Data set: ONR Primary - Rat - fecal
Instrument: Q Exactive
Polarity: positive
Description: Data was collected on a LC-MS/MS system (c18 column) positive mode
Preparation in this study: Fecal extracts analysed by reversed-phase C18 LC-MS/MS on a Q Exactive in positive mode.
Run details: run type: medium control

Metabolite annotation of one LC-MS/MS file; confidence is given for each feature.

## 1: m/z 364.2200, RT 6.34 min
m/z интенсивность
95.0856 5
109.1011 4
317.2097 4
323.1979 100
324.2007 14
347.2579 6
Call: No annotation.

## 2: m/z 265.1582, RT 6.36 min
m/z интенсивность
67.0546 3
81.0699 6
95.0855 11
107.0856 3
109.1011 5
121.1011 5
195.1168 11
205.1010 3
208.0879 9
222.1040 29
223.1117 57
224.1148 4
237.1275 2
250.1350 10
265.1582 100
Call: Composition C19H21O+; not identified further. (p = 1.00).
Peak formulas, by exact mass: m/z 67.0546 C5H7+; m/z 81.0699 C6H9+; m/z 95.0855 C7H11+; m/z 107.0856 C8H11+; m/z 109.1011 C8H13+; m/z 121.1011 C9H13+; m/z 195.1168 C15H15+; m/z 205.1010 C16H13+; m/z 208.0879 C15H12O+•; m/z 222.1040 C16H14O+•; m/z 223.1117 C16H15O+; m/z 237.1275 C17H17O+; m/z 250.1350 C18H18O+•; m/z 265.1582 C19H21O+ (precursor)

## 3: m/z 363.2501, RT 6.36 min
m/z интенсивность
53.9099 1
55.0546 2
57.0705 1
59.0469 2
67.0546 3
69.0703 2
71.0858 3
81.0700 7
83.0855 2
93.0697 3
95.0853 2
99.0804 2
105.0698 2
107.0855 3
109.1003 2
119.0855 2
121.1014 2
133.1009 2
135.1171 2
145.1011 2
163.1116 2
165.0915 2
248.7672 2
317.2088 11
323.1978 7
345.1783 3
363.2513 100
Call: Composition C20H36NaO4+; not identified further. Another ion of the same compound would help confirm this. (p = 0.94).
Peak formulas, by exact mass: m/z 55.0546 C4H7+; m/z 57.0705 C4H9+; m/z 67.0546 C5H7+; m/z 69.0703 C5H9+; m/z 71.0858 C5H11+; m/z 81.0700 C6H9+; m/z 83.0855 C6H11+; m/z 93.0697 C7H9+; m/z 95.0853 C7H11+; m/z 99.0804 C6H11O+; m/z 105.0698 C8H9+; m/z 107.0855 C8H11+; m/z 109.1003 C8H13+; m/z 119.0855 C9H11+; m/z 121.1014 C9H13+; m/z 133.1009 C10H13+; m/z 135.1171 C10H15+; m/z 145.1011 C11H13+; m/z 163.1116 C11H15O+; m/z 165.0915 C10H13O2+; m/z 317.2088 C18H30NaO3+; m/z 363.2513 C20H36NaO4+ (precursor)

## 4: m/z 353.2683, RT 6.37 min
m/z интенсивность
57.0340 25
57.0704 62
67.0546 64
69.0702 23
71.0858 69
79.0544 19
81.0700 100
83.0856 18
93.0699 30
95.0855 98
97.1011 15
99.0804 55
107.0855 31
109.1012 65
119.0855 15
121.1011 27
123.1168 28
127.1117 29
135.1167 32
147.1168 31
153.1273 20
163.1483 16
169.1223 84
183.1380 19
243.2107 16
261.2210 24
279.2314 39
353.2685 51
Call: Composition C21H37O4+; not identified further. (p = 1.00).
Peak formulas, by exact mass: m/z 57.0340 C3H5O+; m/z 57.0704 C4H9+; m/z 67.0546 C5H7+; m/z 69.0702 C5H9+; m/z 71.0858 C5H11+; m/z 79.0544 C6H7+; m/z 81.0700 C6H9+; m/z 83.0856 C6H11+; m/z 93.0699 C7H9+; m/z 95.0855 C7H11+; m/z 97.1011 C7H13+; m/z 99.0804 C6H11O+; m/z 107.0855 C8H11+; m/z 109.1012 C8H13+; m/z 119.0855 C9H11+; m/z 121.1011 C9H13+; m/z 123.1168 C9H15+; m/z 127.1117 C8H15O+; m/z 135.1167 C10H15+; m/z 147.1168 C11H15+; m/z 153.1273 C10H17O+; m/z 163.1483 C12H19+; m/z 169.1223 C10H17O2+; m/z 183.1380 C11H19O2+; m/z 243.2107 C18H27+; m/z 261.2210 C18H29O+; m/z 279.2314 C18H31O2+; m/z 353.2685 C21H37O4+ (precursor)

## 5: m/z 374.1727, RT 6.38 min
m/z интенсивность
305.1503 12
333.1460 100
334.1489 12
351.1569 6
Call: No confident match or formula.
